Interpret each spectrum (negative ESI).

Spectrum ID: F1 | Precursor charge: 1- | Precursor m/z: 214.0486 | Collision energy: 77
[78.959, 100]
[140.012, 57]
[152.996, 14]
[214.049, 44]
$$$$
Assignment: The ion is C5H13NO6P-. Confidence 1.00. Elutes at 426 s.
Peak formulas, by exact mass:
  78.959 = O3P- (C5H13NO3 lost)
  140.012 = C2H7NO4P- (C3H6O2 lost)
  152.996 = C3H6O5P- (C2H7NO lost)
  214.049 = C5H13NO6P- (precursor)

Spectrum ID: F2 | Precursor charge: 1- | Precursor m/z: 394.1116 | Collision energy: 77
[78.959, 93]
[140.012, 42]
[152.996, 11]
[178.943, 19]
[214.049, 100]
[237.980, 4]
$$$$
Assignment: Level 4: C11H25NO12P-. Elutes at 427 s.
Peak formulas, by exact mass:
  78.959 = O3P-
  140.012 = C2H7NO4P-
  152.996 = C3H6O5P-
  214.049 = C5H13NO6P- (C6H12O6 lost)

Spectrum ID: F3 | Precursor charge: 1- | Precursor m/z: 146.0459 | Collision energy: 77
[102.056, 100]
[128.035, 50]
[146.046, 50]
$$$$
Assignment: The ion is C5H8NO4-. Possibly formed in the source. Confidence 1.00. Elutes at 428 s.
Peak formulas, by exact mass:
  102.056 = C4H8NO2- (CO2 lost)
  128.035 = C5H6NO3- (H2O lost)
  146.046 = C5H8NO4- (precursor)

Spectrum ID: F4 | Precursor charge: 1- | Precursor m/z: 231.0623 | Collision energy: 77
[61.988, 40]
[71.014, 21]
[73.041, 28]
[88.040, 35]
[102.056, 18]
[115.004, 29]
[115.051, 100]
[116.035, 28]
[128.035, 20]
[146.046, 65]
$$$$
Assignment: The ion is C8H11N2O6-. Confidence 1.00. Elutes at 428 s.
Peak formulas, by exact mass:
  71.014 = C3H3O2- (C5H8N2O4 lost)
  73.041 = C2H5N2O- (C6H6O5 lost)
  88.040 = C3H6NO2- (C5H5NO4 lost)
  102.056 = C4H8NO2- (C4H3NO4 lost)
  115.004 = C4H3O4- (C4H8N2O2 lost)
  115.051 = C4H7N2O2- (C4H4O4 lost)
  116.035 = C4H6NO3- (C4H5NO3 lost)
  128.035 = C5H6NO3- (C3H5NO3 lost)
  146.046 = C5H8NO4- (C3H3NO2 lost)

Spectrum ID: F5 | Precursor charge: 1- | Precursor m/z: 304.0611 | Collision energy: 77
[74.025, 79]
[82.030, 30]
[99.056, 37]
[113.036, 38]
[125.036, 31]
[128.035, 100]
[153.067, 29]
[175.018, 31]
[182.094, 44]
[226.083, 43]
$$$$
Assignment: Ion C10H14N3O6S-, likely [M-H]- of C10H15N3O6S; structure open. Confidence 0.98. Elutes at 430 s.
Peak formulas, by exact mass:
  74.025 = C2H4NO2-
  82.030 = C4H4NO-
  99.056 = C4H7N2O-
  113.036 = C4H5N2O2- (C6H9NO4S lost)
  125.036 = C5H5N2O2- (C5H9NO4S lost)
  128.035 = C5H6NO3- (C5H8N2O3S lost)
  153.067 = C7H9N2O2- (C3H5NO4S lost)
  175.018 = C5H7N2O3S- (C5H7NO3 lost)
  182.094 = C8H12N3O2- (C2H2O4S lost)
  226.083 = C9H12N3O4- (CH2O2S lost)

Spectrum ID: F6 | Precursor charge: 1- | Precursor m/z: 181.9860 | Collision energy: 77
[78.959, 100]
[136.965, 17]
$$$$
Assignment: The ion is C3H5NO6P-. Confidence 0.99. Elutes at 430 s.
Peak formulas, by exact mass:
  78.959 = O3P- (C3H5NO3 lost)
  136.965 = C2H2O5P- (CH3NO lost)

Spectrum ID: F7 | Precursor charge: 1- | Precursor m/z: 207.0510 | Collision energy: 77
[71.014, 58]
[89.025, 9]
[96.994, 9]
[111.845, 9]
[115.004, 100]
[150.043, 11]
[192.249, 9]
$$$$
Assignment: The ion is C7H11O7-. Class: Hydroxy acids and derivatives. Confidence 1.00. Elutes at 433 s.
Peak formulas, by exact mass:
  71.014 = C3H3O2- (C4H8O5 lost)
  89.025 = C3H5O3- (C4H6O4 lost)
  96.994 = C4HO3- (C3H10O4 lost)
  115.004 = C4H3O4- (C3H8O3 lost)

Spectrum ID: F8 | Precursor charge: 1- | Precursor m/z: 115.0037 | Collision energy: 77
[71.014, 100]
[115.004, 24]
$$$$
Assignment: The ion is C4H3O4-. Possibly formed in the source. Confidence 1.00. Elutes at 433 s.
Peak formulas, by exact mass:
  71.014 = C3H3O2- (CO2 lost)
  115.004 = C4H3O4- (precursor)

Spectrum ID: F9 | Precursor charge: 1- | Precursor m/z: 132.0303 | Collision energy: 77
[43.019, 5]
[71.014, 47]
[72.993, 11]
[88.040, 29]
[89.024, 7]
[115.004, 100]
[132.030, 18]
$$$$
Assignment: The ion is C4H6NO4-. Confidence 1.00. Elutes at 433 s.
Peak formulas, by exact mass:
  43.019 = C2H3O- (C2H3NO3 lost)
  71.014 = C3H3O2- (CH3NO2 lost)
  72.993 = C2HO3- (C2H5NO lost)
  88.040 = C3H6NO2- (CO2 lost)
  89.024 = C3H5O3- (HNCO lost)
  115.004 = C4H3O4- (NH3 lost)
  132.030 = C4H6NO4- (precursor)

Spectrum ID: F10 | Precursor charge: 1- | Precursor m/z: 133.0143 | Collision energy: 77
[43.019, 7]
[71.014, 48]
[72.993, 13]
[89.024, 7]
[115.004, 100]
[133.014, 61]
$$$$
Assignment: Neutral formula C4H6O5 ([M-H]-); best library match Malic acid, SMILES OC(=O)C(O)CC(=O)O. Elutes at 438 s.
Peak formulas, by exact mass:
  43.019 = C2H3O- (C2H2O4 lost)
  71.014 = C3H3O2- (CH2O3 lost)
  72.993 = C2HO3- (C2H4O2 lost)
  89.024 = C3H5O3- (CO2 lost)
  115.004 = C4H3O4- (H2O lost)
  133.014 = C4H5O5- (precursor)

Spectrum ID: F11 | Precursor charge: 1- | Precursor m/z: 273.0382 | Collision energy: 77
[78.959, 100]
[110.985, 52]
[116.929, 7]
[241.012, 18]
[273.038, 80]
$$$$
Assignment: Ion C7H14O9P-, likely [M-H]- of C7H15O9P; structure open. Confidence 0.99. Elutes at 439 s.
Peak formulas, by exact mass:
  78.959 = O3P- (C7H14O6 lost)
  110.985 = CH4O4P- (C6H10O5 lost)
  241.012 = C6H10O8P- (CH4O lost)
  273.038 = C7H14O9P- (precursor)
Structure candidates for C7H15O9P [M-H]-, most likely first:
  COP(=O)(O)OC1C(O)C(O)C(O)C(O)C1O: 47%
  COP(=O)(O)OC1OC(CO)C(O)C(O)C1O: 13%
  COP(=O)(O)OCC1OC(O)C(O)C(O)C1O: 4%
  none of these: 36%

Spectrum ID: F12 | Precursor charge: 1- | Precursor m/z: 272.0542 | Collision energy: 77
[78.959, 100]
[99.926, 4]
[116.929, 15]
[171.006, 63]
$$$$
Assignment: Ion C7H15NO8P-, likely [M-H]- of C7H16NO8P; structure open. Confidence 0.99. Elutes at 443 s.
Peak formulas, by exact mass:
  78.959 = O3P- (C7H15NO5 lost)
  171.006 = C3H8O6P- (C4H7NO2 lost)

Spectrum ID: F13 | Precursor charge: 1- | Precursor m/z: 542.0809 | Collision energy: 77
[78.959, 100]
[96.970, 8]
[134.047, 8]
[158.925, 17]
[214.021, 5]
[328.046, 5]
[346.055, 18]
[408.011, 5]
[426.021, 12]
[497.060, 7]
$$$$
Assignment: Ion C14H22N7O12P2-, likely [M-H]- of C14H23N7O12P2; structure open. Confidence 0.91. Elutes at 446 s.
Peak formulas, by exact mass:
  78.959 = O3P-
  96.970 = H2O4P-
  134.047 = C5H4N5-
  328.046 = C10H11N5O6P-
  497.060 = C13H19N6O11P2- (CH3NO lost)

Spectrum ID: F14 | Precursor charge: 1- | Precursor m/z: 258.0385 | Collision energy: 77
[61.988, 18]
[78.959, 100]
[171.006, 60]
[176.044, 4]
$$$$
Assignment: The ion is C6H13NO8P-. Confidence 1.00. Elutes at 448 s.
Peak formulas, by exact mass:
  78.959 = O3P- (C6H13NO5 lost)
  171.006 = C3H8O6P- (C3H5NO2 lost)

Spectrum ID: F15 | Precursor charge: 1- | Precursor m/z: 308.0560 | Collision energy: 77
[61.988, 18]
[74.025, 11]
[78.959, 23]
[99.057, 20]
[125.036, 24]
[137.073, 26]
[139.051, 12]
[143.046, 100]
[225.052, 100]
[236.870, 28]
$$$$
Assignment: Precursor ion composition C9H14N3O7S-; no structure assigned. Elutes at 448 s.
Peak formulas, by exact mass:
  74.025 = C2H4NO2-
  99.057 = C4H7N2O-
  125.036 = C5H5N2O2- (C4H9NO5S lost)
  137.073 = C7H9N2O- (C2H5NO6S lost)
  139.051 = C6H7N2O2- (C3H7NO5S lost)
  143.046 = C5H7N2O3- (C4H7NO4S lost)
  225.052 = C9H9N2O5- (H5NO2S lost)

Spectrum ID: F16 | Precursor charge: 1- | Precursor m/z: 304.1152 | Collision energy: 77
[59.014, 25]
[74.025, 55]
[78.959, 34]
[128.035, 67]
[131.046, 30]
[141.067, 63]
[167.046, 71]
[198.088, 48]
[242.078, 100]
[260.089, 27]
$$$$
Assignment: Ion C11H18N3O7-, likely [M-H]- of C11H19N3O7; structure open. Confidence 0.99. Elutes at 451 s.
Peak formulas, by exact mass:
  59.014 = C2H3O2-
  74.025 = C2H4NO2-
  128.035 = C5H6NO3- (C6H12N2O4 lost)
  131.046 = C4H7N2O3- (C7H11NO4 lost)
  141.067 = C6H9N2O2- (C5H9NO5 lost)
  167.046 = C7H7N2O3- (C4H11NO4 lost)
  198.088 = C8H12N3O3- (C3H6O4 lost)
  242.078 = C9H12N3O5- (C2H6O2 lost)
  260.089 = C9H14N3O6- (C2H4O lost)
Structure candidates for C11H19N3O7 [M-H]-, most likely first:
  Glu-Thr-Gly, CC(O)C(NC(=O)C(N)CCC(=O)O)C(=O)NCC(=O)O: 20%
  gamma-Glu-Thr-Gly, CC(O)C(NC(=O)CCC(N)C(=O)O)C(=O)NCC(=O)O: 9%
  none of these: 71%

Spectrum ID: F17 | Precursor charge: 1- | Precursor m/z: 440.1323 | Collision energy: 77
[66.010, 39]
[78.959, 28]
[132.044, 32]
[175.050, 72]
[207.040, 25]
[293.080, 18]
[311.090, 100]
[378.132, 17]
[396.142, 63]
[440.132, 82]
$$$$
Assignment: Level 3: C19H19N7O6 | [M-H]- | folic acid or isomer | Nc1nc(=O)c2nc(CNc3ccc(C(=O)NC(CCC(=O)O)C(=O)O)cc3)cnc2[nH]1. Elutes at 454 s.
Peak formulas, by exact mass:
  132.044 = C6H4N4-•
  175.050 = C7H5N5O-•
  207.040 = C7H5N5O3-•
  293.080 = C14H9N6O2- (C5H9NO4 lost)
  311.090 = C14H11N6O3- (C5H7NO3 lost)
  378.132 = C18H16N7O3- (CH2O3 lost)
  396.142 = C18H18N7O4- (CO2 lost)
  440.132 = C19H18N7O6- (precursor)

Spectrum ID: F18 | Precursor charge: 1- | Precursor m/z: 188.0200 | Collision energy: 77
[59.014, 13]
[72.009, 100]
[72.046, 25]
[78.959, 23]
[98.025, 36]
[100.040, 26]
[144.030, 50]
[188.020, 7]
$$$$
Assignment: Ion C6H6NO6-, likely [M-H]- of C6H7NO6; structure open. Class: Carboxylic acids and derivatives. Confidence 0.98. Elutes at 456 s.
Peak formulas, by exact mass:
  59.014 = C2H3O2- (C4H3NO4 lost)
  72.009 = C2H2NO2- (C4H4O4 lost)
  72.046 = C3H6NO- (C3O5 lost)
  98.025 = C4H4NO2- (C2H2O4 lost)
  100.040 = C4H6NO2- (C2O4 lost)
  144.030 = C5H6NO4- (CO2 lost)
  188.020 = C6H6NO6- (precursor)

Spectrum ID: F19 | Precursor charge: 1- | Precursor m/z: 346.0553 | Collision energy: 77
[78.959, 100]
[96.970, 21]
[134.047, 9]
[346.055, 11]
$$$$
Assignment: [M-H]-, C10H14N5O7P, c1nc(N)c2ncn(C3OC(COP(=O)(O)O)C(O)C3O)c2n1, adenosine 5'-monophosphate [level 2] Alternative with the same formula: 3'-AMP (Nc1ncnc2c1ncn2C1OC(CO)C(OP(=O)(O)O)C1O). Elutes at 457 s.
Peak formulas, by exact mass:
  78.959 = O3P-
  96.970 = H2O4P-
  134.047 = C5H4N5-
  346.055 = C10H13N5O7P- (precursor)

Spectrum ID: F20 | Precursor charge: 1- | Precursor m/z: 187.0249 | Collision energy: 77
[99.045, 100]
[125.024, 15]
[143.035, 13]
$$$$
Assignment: The ion is C7H7O6-. Confidence 1.00. Elutes at 460 s.
Peak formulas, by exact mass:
  99.045 = C5H7O2- (C2O4 lost)
  125.024 = C6H5O3- (CH2O3 lost)
  143.035 = C6H7O4- (CO2 lost)

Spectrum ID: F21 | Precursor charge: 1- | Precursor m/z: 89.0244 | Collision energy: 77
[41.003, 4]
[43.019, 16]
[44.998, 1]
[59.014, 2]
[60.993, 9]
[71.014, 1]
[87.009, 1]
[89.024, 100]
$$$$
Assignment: Level 3: related to the [M-H]- ion of 4-hydroxycyclohexanecarboxylic acid, O=C(O)C1CCC(O)CC1, with -C4H6 (-54.0470 Da). Formula C3H6O3, [M-H]-. The formula is firmer than the structure. Elutes at 462 s.
Peak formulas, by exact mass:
  41.003 = C2HO- (CH4O2 lost)
  43.019 = C2H3O- (CH2O2 lost)
  44.998 = CHO2- (C2H4O lost)
  59.014 = C2H3O2- (CH2O lost)
  60.993 = CHO3- (C2H4 lost)
  71.014 = C3H3O2- (H2O lost)
  89.024 = C3H5O3- (precursor)

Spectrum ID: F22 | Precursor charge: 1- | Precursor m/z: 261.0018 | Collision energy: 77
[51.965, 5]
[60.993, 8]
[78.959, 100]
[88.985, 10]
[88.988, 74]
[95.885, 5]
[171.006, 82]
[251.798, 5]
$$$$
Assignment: Best ion formula, uncertain: C5H10O10P-. Confidence 0.53. Elutes at 463 s.
Peak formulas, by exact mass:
  60.993 = CHO3-
  78.959 = O3P- (C5H10O7 lost)
  88.988 = C2HO4- (C3H9O6P lost)
  171.006 = C3H8O6P- (C2H2O4 lost)

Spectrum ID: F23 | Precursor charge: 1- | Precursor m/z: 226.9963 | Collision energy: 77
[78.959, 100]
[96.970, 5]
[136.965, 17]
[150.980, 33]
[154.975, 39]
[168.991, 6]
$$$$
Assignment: Ion C5H8O8P-, likely [M-H]- of C5H9O8P; structure open. Confidence 0.99. Elutes at 464 s.
Peak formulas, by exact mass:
  78.959 = O3P- (C5H8O5 lost)
  96.970 = H2O4P- (C5H6O4 lost)
  136.965 = C2H2O5P- (C3H6O3 lost)
  150.980 = C3H4O5P- (C2H4O3 lost)
  154.975 = C2H4O6P- (C3H4O2 lost)
  168.991 = C3H6O6P- (C2H2O2 lost)

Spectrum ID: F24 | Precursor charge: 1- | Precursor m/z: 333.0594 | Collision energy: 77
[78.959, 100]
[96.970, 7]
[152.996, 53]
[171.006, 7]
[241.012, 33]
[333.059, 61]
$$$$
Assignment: The ion is C9H18O11P-. Confidence 1.00. Elutes at 464 s.
Peak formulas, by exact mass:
  78.959 = O3P-
  96.970 = H2O4P-
  152.996 = C3H6O5P- (C6H12O6 lost)
  171.006 = C3H8O6P- (C6H10O5 lost)
  241.012 = C6H10O8P- (C3H8O3 lost)
  333.059 = C9H18O11P- (precursor)

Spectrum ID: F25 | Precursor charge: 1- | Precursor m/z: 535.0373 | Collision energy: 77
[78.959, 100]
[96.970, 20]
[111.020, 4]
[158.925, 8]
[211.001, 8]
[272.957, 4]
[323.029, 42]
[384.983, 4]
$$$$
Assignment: C14H22N2O16P2, seen as [M-H]-. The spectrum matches UDP-xylose, O=c1ccn(C2OC(COP(=O)(O)OP(=O)(O)OC3OCC(O)C(O)C3O)C(O)C2O)c(=O)[nH]1 (MSI level 2). A positional isomer or stereoisomer could give the same spectrum. Elutes at 464 s.
Peak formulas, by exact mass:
  78.959 = O3P-
  96.970 = H2O4P-
  111.020 = C4H3N2O2-
  211.001 = C5H8O7P-
  272.957 = C5H7O9P2-
  323.029 = C9H12N2O9P-
  384.983 = C9H11N2O11P2- (C5H10O5 lost)

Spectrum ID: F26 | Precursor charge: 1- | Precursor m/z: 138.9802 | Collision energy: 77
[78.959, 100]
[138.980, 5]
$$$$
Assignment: The ion is C2H4O5P-. Confidence 1.00. Elutes at 465 s.
Peak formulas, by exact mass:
  78.959 = O3P- (C2H4O2 lost)
  138.980 = C2H4O5P- (precursor)

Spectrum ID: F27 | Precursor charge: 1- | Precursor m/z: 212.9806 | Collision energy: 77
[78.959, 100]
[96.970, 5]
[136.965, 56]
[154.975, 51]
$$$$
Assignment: Ion C4H6O8P-, likely [M-H]- of C4H7O8P; structure open. Confidence 1.00. Elutes at 470 s.
Peak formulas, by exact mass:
  78.959 = O3P- (C4H6O5 lost)
  96.970 = H2O4P- (C4H4O4 lost)
  136.965 = C2H2O5P- (C2H4O3 lost)
  154.975 = C2H4O6P- (C2H2O2 lost)
Structure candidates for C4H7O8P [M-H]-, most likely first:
  2-[carboxymethoxy(hydroxy)phosphoryl]oxyacetic acid, O=C(O)COP(=O)(O)OCC(=O)O: 49%
  [hydroxy-(2-hydroxyacetyl)oxyphosphoryl] 2-hydroxyacetate, O=C(CO)OP(=O)(O)OC(=O)CO: 22%
  none of these: 29%

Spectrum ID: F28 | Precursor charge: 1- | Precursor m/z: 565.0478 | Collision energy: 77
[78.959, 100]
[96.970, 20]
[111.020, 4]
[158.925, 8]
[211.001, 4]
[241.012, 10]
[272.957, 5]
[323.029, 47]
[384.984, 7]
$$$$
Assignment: Neutral formula C15H24N2O17P2 ([M-H]-); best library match Uridine diphosphate glucose, SMILES O=c1ccn(C2OC(COP(=O)(O)OP(=O)(O)OC3OC(CO)C(O)C(O)C3O)C(O)C2O)c(=O)[nH]1. Stereochemistry is not determined. Elutes at 471 s.
Peak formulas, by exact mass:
  78.959 = O3P-
  96.970 = H2O4P-
  111.020 = C4H3N2O2-
  211.001 = C5H8O7P-
  241.012 = C6H10O8P-
  272.957 = C5H7O9P2-
  323.029 = C9H12N2O9P-
  384.984 = C9H11N2O11P2- (C6H12O6 lost)

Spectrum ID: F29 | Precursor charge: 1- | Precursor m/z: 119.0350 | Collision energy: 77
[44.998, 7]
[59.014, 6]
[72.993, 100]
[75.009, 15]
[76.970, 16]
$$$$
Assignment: The ion is C4H7O4-. Confidence 1.00. Elutes at 472 s.
Peak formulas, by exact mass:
  44.998 = CHO2- (C3H6O2 lost)
  59.014 = C2H3O2- (C2H4O2 lost)
  72.993 = C2HO3- (C2H6O lost)
  75.009 = C2H3O3- (C2H4O lost)

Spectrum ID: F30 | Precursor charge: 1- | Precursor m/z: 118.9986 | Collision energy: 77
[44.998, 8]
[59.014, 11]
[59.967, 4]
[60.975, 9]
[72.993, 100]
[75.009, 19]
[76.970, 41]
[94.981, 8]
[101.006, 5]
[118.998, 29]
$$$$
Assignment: The ion is C3H3O5-. Confidence 1.00. Elutes at 472 s.
Peak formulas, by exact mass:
  44.998 = CHO2- (C2H2O3 lost)
  72.993 = C2HO3- (CH2O2 lost)
  75.009 = C2H3O3- (CO2 lost)
  118.998 = C3H3O5- (precursor)

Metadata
Species: Mus musculus
Mass spectrometer: Thermo orbitrap exploris 240
Preparation in this study: Cells extracted with cold methanol containing D8-Phe, chloroform/water partition, 10-kDa filtration of aqueous phase; HILIC (BEH Amide) Vanquish coupled to Orbitrap Exploris 240, negative mode.
Time: 2 h
Genotype: control (empty vector)
Treatment: 13C-labelled BCAA (Leu, Ile, Val) tracer
Material: differentiated brown adipocytes
Sample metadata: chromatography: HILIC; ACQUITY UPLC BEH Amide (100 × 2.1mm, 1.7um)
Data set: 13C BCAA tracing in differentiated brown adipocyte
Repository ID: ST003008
